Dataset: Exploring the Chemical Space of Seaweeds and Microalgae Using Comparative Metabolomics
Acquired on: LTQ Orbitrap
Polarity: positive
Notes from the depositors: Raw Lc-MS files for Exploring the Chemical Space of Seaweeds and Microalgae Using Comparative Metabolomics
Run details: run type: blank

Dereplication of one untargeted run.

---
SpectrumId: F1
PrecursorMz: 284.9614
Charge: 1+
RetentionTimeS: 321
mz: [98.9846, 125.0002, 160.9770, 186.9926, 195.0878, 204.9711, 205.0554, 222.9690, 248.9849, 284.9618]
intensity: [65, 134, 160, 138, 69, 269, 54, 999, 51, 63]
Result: Level 3: C6H12Cl3O4P | [M+H]+ | Tris(2-chloroethyl) phosphate or isomer | O=P(OCCCl)(OCCCl)OCCCl. Belongs to Organic acids and derivatives / Organic phosphoric acids and derivatives.

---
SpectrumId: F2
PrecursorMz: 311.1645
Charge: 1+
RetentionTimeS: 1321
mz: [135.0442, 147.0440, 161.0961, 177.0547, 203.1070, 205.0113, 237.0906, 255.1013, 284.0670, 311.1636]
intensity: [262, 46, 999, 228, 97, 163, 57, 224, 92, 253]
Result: Formula C20H22O3, ion [M+H]+. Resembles Avobenzone (COc1ccc(C(=O)CC(=O)c2ccc(C(C)(C)C)cc2)cc1) but not peak for peak; possibly an isomer. Belongs to Linear 1,3-diarylpropanoids.

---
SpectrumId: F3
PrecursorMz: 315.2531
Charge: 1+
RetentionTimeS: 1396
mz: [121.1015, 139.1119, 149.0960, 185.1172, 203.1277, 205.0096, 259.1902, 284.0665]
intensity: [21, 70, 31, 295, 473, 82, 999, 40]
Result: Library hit: Dibutyl sebacate; C18H34O4; [M+H]+; CCCCOC(=O)CCCCCCCCC(=O)OCCCC. Class: Lipids and lipid-like molecules / Fatty Acyls.

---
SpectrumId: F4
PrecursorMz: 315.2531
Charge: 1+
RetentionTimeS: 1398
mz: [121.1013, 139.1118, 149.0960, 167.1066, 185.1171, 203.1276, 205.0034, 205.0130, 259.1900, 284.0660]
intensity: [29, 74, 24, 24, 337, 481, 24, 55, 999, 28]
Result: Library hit: Dibutyl sebacate; C18H34O4; [M+H]+; CCCCOC(=O)CCCCCCCCC(=O)OCCCC. Belongs to Fatty Acyls.

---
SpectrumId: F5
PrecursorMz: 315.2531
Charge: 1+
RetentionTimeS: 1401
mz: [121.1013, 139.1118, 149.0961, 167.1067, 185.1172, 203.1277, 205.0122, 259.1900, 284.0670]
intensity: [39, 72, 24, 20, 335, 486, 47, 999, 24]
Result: [M+H]+ of Dibutyl sebacate (C18H34O4); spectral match. C(CCCCCC(=O)OCCCC)CCC(=O)OCCCC. Class: Fatty Acyls.

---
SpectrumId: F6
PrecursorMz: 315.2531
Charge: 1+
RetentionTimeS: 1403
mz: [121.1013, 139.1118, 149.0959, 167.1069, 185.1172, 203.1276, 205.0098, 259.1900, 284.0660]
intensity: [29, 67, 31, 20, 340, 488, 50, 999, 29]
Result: Neutral formula C18H34O4 ([M+H]+); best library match Dibutyl sebacate, SMILES CCCCOC(=O)CCCCCCCCC(=O)OCCCC. (Lipids and lipid-like molecules > Fatty Acyls)

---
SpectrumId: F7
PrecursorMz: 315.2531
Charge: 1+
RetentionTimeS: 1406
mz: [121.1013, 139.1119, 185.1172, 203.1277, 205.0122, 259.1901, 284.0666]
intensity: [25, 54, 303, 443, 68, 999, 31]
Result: Level 2: Dibutyl sebacate | C18H34O4 | [M+H]+ | CCCCOC(=O)CCCCCCCCC(=O)OCCCC. (Lipids and lipid-like molecules / Fatty Acyls)

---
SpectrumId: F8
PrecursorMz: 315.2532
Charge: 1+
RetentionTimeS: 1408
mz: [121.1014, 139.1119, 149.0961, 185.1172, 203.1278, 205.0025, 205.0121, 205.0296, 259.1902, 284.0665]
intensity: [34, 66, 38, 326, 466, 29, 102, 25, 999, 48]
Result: Formula C18H34O4, ion [M+H]+. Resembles Dibutyl sebacate (CCCCOC(=O)CCCCCCCCC(=O)OCCCC) but not peak for peak; possibly an isomer. Belongs to Lipids and lipid-like molecules / Fatty Acyls.
